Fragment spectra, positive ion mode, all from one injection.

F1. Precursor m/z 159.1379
# Dominant (over 40%)
55.055 [C4H7+] 57.070 [C4H9+] 67.054 [C5H7+ (C4H12O2 lost)] 81.070 [C6H9+ (C3H10O2 lost)] 85.028 89.060 103.075 [C5H11O2+ (C4H8 lost)]
# Intermediate (10 to 40%)
55.935 57.034 [C3H5O+] 69.070 [C5H9+ (C4H10O2 lost)] 71.049 [C4H7O+ (C5H12O lost)] 75.044 [C3H7O2+ (C6H12 lost)] 95.086 [C7H11+ (C2H8O2 lost)] 97.065 [C6H9O+ (C3H10O lost)] 117.070 128.951 131.086 159.137 [C9H19O2+ precursor]
Annotation: C9H19O2+; most likely C9H18O2 as [M+H]+. No structure assigned. Class: Fatty Acyls. It comes off at 6 s.
Possible structures for C9H18O2 [M+H]+ (probability): Perlargonic acid, CCCCCCCCC(=O)O 0.17 | 7-methyloctanoic acid, CC(C)CCCCCC(=O)O 0.14 | 6-methyloctanoic acid, CCC(C)CCCCC(=O)O 0.07 | 4-Methyl-octanoic Acid, CCCCC(C)CCC(=O)O 0.05 | 4-hydroxynon-2-en-1-ol, CCCCCC(O)C=CCO 0.03 | none of these 0.54

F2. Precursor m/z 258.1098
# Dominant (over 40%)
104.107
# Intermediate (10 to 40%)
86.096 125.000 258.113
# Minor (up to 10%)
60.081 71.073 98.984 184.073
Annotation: Unassigned. It comes off at 15 s.

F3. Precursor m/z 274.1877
# Dominant (over 40%)
70.065 [C4H8N+] 72.081 [C4H10N+] 175.119 [C6H15N4O2+ (C5H9NO lost)] 274.188 [C11H24N5O3+ precursor]
# Intermediate (10 to 40%)
60.056 84.081 [C5H10N+] 116.071 [C5H10NO2+]
# Minor (up to 10%)
55.055 [C4H7+] 84.044 [C4H6NO+] 86.096 [C5H12N+] 112.087 [C5H10N3+] 115.087 [C5H11N2O+] 129.102 [C6H13N2O+] 130.098 [C5H12N3O+] 136.048 142.098 [C6H12N3O+] 158.092 [C6H12N3O2+] 257.161 [C11H21N4O3+ (NH3 lost)]
Annotation: C11H24N5O3+; most likely C11H23N5O3 as [M+H]+. No structure assigned. Class: Carboxylic acids and derivatives. It comes off at 21 s.
Possible structures for C11H23N5O3 [M+H]+ (probability): Arg-Val, CC(C)C(NC(=O)C(N)CCCNC(=N)N)C(=O)O 0.06 | Valylarginine, CC(C)C(N)C(=O)NC(CCCNC(=N)N)C(=O)O 0.04 | none of these 0.90

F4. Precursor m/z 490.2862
# Dominant (over 40%)
84.081 [C5H10N+] 129.102 [C6H13N2O+] 490.289 [C21H40N5O8+ precursor]
# Intermediate (10 to 40%)
70.065 [C4H8N+] 86.096 [C5H12N+]
# Minor (up to 10%)
56.050 [C3H6N+] 72.081 [C4H10N+] 84.044 [C4H6NO+] 101.107 [C5H13N2+] 102.055 120.065 [C4H10NO3+] 195.112 197.165 [C11H21N2O+] 213.088 224.176 231.098 [C9H15N2O5+] 242.187 [C12H24N3O2+] 371.228
Annotation: Composition C21H40N5O8+; not identified further. It comes off at 42 s.

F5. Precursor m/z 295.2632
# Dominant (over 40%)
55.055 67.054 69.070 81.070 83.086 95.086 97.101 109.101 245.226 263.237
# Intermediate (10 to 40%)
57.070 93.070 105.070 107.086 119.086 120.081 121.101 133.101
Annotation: No annotation. It comes off at 56 s.

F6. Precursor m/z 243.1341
# Dominant (over 40%)
84.044 [C4H6NO+] 86.096 [C5H12N+] 132.102 [C6H14NO2+] 197.129 [C10H17N2O2+ (CH2O2 lost)]
# Intermediate (10 to 40%)
70.065 [C4H8N+] 84.081 [C5H10N+] 168.957 186.968 243.134 [C11H19N2O4+ precursor]
# Minor (up to 10%)
72.081 [C4H10N+] 81.070 [C6H9+] 95.086 [C7H11+] 104.107 [C5H14NO+] 129.066 [C5H9N2O2+] 129.102 [C6H13N2O+] 136.931 154.942 204.979
Annotation: Composition C11H19N2O4+; not identified further. Class: Carboxylic acids and derivatives. It comes off at 60 s.

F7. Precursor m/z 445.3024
# Dominant (over 40%)
72.081 [C4H10N+] 86.096 [C5H12N+] 233.150 [C10H21N2O4+]
# Intermediate (10 to 40%)
70.065 [C4H8N+] 74.060 [C3H8NO+] 185.165 [C10H21N2O+] 213.160 [C11H21N2O2+]
# Minor (up to 10%)
56.050 [C3H6N+] 84.044 [C4H6NO+] 84.081 [C5H10N+] 132.102 [C6H14NO2+] 173.128 [C8H17N2O2+] 187.144 [C9H19N2O2+] 201.123 [C9H17N2O3+] 215.139 [C10H19N2O3+] 245.186 [C12H25N2O3+] 314.207 [C15H28N3O4+] 427.292 [C21H39N4O5+ (H2O lost)]
Annotation: C21H41N4O6+; most likely C21H40N4O6 as [M+H]+. No structure assigned. It comes off at 146 s.

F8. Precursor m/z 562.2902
# Dominant (over 40%)
70.065 [C4H8N+] 86.096 [C5H12N+]
# Intermediate (10 to 40%)
72.081 [C4H10N+] 84.044 [C4H6NO+] 84.081 [C5H10N+] 120.081 [C8H10N+]
# Minor (up to 10%)
56.050 [C3H6N+] 60.045 [C2H6NO+] 69.070 [C5H9+] 104.053 [C4H10NS+] 110.071 [C5H8N3+] 129.102 [C6H13N2O+] 132.102 [C6H14NO2+] 136.075 [C8H10NO+] 145.060 [C5H9N2O3+] 159.092 [C10H11N2+] 276.156 [C11H22N3O5+] 287.143
Annotation: Composition C24H44N5O8S+; not identified further. It comes off at 153 s.

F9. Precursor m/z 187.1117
# Dominant (over 40%)
88.022 91.054 [C7H7+ (C6H8O lost)] 141.070 [C11H9+ (C2H6O lost)] 169.101 [C13H13+ (H2O lost)] 187.112 [C13H15O+ precursor]
# Intermediate (10 to 40%)
67.054 [C5H7+] 81.070 [C6H9+] 113.000 117.070 [C9H9+ (C4H6O lost)] 128.062 [C10H8+•] 131.086 [C10H11+ (C3H4O lost)] 143.086 [C11H11+ (C2H4O lost)] 145.101 [C11H13+ (C2H2O lost)]
# Minor (up to 10%)
55.055 [C4H7+] 70.065 83.086 [C6H11+] 95.016 105.070 [C8H9+ (C5H6O lost)]
Annotation: Composition C13H15O+; not identified further. It comes off at 162 s.

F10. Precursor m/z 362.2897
# Dominant (over 40%)
67.054 [C5H7+] 81.070 [C6H9+] 109.101 [C8H13+] 155.107 [C9H15O2+] 173.117 [C9H17O3+] 187.133 [C10H19O3+] 277.216 [C18H29O2+ (CH11NO3 lost)]
# Intermediate (10 to 40%)
55.055 [C4H7+] 69.070 [C5H9+] 70.065 71.049 [C4H7O+] 79.054 [C6H7+] 83.086 [C6H11+] 93.070 [C7H9+] 95.086 [C7H11+] 97.101 [C7H13+] 125.096 [C8H13O+] 203.128 [C10H19O4+]
Annotation: Composition C19H40NO5+; not identified further. Class: Fatty Acyls. It comes off at 168 s.

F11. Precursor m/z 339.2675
# Dominant (over 40%)
321.258 [C24H33+ (H2O lost)] 339.267 [C24H35O+ precursor]
# Intermediate (10 to 40%)
67.054 [C5H7+] 81.070 [C6H9+] 93.070 [C7H9+] 95.086 [C7H11+] 105.070 [C8H9+] 107.085 [C8H11+] 119.085 [C9H11+] 145.101 [C11H13+] 159.117 [C12H15+]
# Minor (up to 10%)
69.070 [C5H9+] 79.054 [C6H7+] 109.101 [C8H13+] 121.101 [C9H13+] 133.101 [C10H13+] 135.117 [C10H15+] 241.195 [C18H25+ (C6H10O lost)]
Annotation: Ion formula probably C24H35O+. It comes off at 173 s.

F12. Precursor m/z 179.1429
# Dominant (over 40%)
67.054 [C5H7+] 79.054 [C6H7+] 81.070 [C6H9+ (C6H10O lost)] 91.054 [C7H7+ (C5H12O lost)] 95.086 [C7H11+ (C5H8O lost)] 179.143 [C12H19O+ precursor]
# Intermediate (10 to 40%)
55.055 [C4H7+] 69.070 [C5H9+] 76.022 83.049 [C5H7O+ (C7H12 lost)] 93.070 [C7H9+ (C5H10O lost)] 97.065 [C6H9O+ (C6H10 lost)] 105.070 [C8H9+ (C4H10O lost)] 109.065 [C7H9O+ (C5H10 lost)] 109.101 [C8H13+ (C4H6O lost)] 119.086 [C9H11+ (C3H8O lost)] 133.101 [C10H13+ (C2H6O lost)] 161.132 [C12H17+ (H2O lost)]
Annotation: Composition C12H19O+; not identified further. It comes off at 181 s.

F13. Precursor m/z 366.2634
# Dominant (over 40%)
366.264 [C21H36NO4+ precursor]
# Intermediate (10 to 40%)
55.055 [C4H7+] 67.054 [C5H7+] 81.070 [C6H9+] 97.101 [C7H13+] 292.227 [C18H30NO2+ (C3H6O2 lost)] 306.242 [C19H32NO2+ (C2H4O2 lost)] 307.227 [C19H31O3+ (C2H5NO lost)] 324.253 [C19H34NO3+ (C2H2O lost)]
# Minor (up to 10%)
71.086 [C5H11+] 79.054 [C6H7+] 95.049 [C6H7O+] 95.085 [C7H11+] 107.086 [C8H11+] 125.096 [C8H13O+] 140.143 [C9H18N+] 154.123 [C9H16NO+] 275.200 [C18H27O2+ (C3H9NO2 lost)]
Annotation: Composition C21H36NO4+; not identified further. It comes off at 185 s.

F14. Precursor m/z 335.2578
# Dominant (over 40%)
67.054 [C5H7+] 81.070 [C6H9+] 95.086 [C7H11+] 335.258 [C21H35O3+ precursor]
# Intermediate (10 to 40%)
55.055 [C4H7+] 57.034 [C3H5O+] 69.070 [C5H9+] 79.054 [C6H7+] 91.054 [C7H7+] 93.070 [C7H9+] 105.070 [C8H9+] 107.085 [C8H11+] 109.101 [C8H13+] 119.086 [C9H11+] 121.101 [C9H13+]
# Minor (up to 10%)
131.086 [C10H11+] 133.101 [C10H13+] 145.102 [C11H13+]
Annotation: Composition C21H35O3+; not identified further. It comes off at 185 s.

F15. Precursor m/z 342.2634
# Dominant (over 40%)
55.018 [C3H3O+] 55.055 [C4H7+] 57.070 [C4H9+] 67.054 [C5H7+] 71.086 [C5H11+] 81.070 [C6H9+] 95.086 [C7H11+] 125.096 [C8H13O+] 275.201 [C18H27O2+ (CH9NO2 lost)]
# Intermediate (10 to 40%)
69.070 [C5H9+] 79.054 [C6H7+] 91.054 [C7H7+] 93.070 [C7H9+] 109.101 [C8H13+] 133.101 [C10H13+] 151.112 [C10H15O+] 293.211 [C18H29O3+ (CH7NO lost)] 307.226 [C19H31O3+ (H2O + NH3 lost)]
Annotation: Composition C19H36NO4+; not identified further. It comes off at 187 s.

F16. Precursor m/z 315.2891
# Dominant (over 40%)
55.055 [C4H7+] 57.070 [C4H9+] 69.070 [C5H9+] 81.070 [C6H9+] 83.086 [C6H11+] 93.070 [C7H9+] 95.086 [C7H11+] 97.101 [C7H13+] 107.086 [C8H11+] 121.101 [C9H13+] 135.117 [C10H15+] 247.243 [C18H31+ (CH8O3 lost)] 265.253 [C18H33O+ (CH6O2 lost)]
# Intermediate (10 to 40%)
67.054 [C5H7+] 71.086 [C5H11+] 79.054 [C6H7+] 105.070 [C8H9+] 149.133 [C11H17+]
Annotation: C19H39O3+; most likely C19H38O3 as [M+H]+. No structure assigned. Class: Fatty Acyls. It comes off at 214 s.
Possible structures for C19H38O3 [M+H]+ (probability): methyl (9R)-9-hydroxyoctadecanoate, CCCCCCCCCC(O)CCCCCCCC(=O)OC 0.05 | methyl 11-hydroxyoctadecanoate, CCCCCCCC(O)CCCCCCCCCC(=O)OC 0.04 | methyl 10-hydroxyoctadecanoate, CCCCCCCCC(O)CCCCCCCCC(=O)OC 0.04 | methyl 8-hydroxyoctadecanoate, CCCCCCCCCCC(O)CCCCCCC(=O)OC 0.04 | none of these 0.83

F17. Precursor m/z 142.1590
# Dominant (over 40%)
69.070 [C5H9+ (C4H11N lost)] 142.159 [C9H20N+ precursor]
# Intermediate (10 to 40%)
55.055 [C4H7+ (C5H13N lost)] 56.050 [C3H6N+ (C6H14 lost)] 57.070 [C4H9+ (C5H11N lost)] 70.065 [C4H8N+ (C5H12 lost)] 83.086 [C6H11+ (C3H9N lost)] 86.060 96.081 100.087 114.092
# Minor (up to 10%)
59.061 68.050 72.081 [C4H10N+ (C5H10 lost)] 96.044 111.091 112.087 114.066
Annotation: Composition C9H20N+; not identified further. It comes off at 218 s.

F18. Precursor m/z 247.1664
# Dominant (over 40%)
124.087 [C6H10N3+]
# Intermediate (10 to 40%)
81.070 [C6H9+] 93.070 [C7H9+] 95.086 [C7H11+] 121.101 135.117
# Minor (up to 10%)
55.055 67.054 [C5H7+] 69.070 [C5H9+] 79.054 [C6H7+] 91.054 107.086 [C8H11+] 109.101 [C8H13+] 148.087 [C8H10N3+ (C4H9N3 lost)] 149.132 163.148 177.164 247.167 [C12H19N6+ precursor]
Annotation: Composition C12H19N6+; not identified further. It comes off at 221 s.

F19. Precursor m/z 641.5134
# Dominant (over 40%)
57.070 [C4H9+] 67.054 [C5H7+] 71.086 [C5H11+] 81.070 [C6H9+] 91.054 [C7H7+] 93.070 [C7H9+] 95.086 [C7H11+] 641.509 [C41H69O5+ precursor]
# Intermediate (10 to 40%)
55.055 [C4H7+] 69.070 [C5H9+] 79.054 [C6H7+] 85.101 [C6H13+] 105.070 [C8H9+] 107.086 [C8H11+] 109.101 [C8H13+] 119.086 [C9H11+] 131.086 [C10H11+] 145.101 [C11H13+]
Annotation: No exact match. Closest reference: DG 36:6 ([M+H]+ 613.4827), shifted by +28.0313 (+C2H4). So [M+H]+ of C41H68O5. Suggests C2H4 more (chain two carbons longer, or two methyls). The formula is firmer than the structure. It comes off at 244 s.

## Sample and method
Organism: Mus musculus
Instrument: Q Exactive
Health: healthy
Treatment: uninfected control
Setting: 7.5 cm from anus
Method: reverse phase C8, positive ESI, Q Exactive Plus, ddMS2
Time: 89 days post infection
Material: large intestine tissue
Study: Mice GIMap Large-Intestine Positive
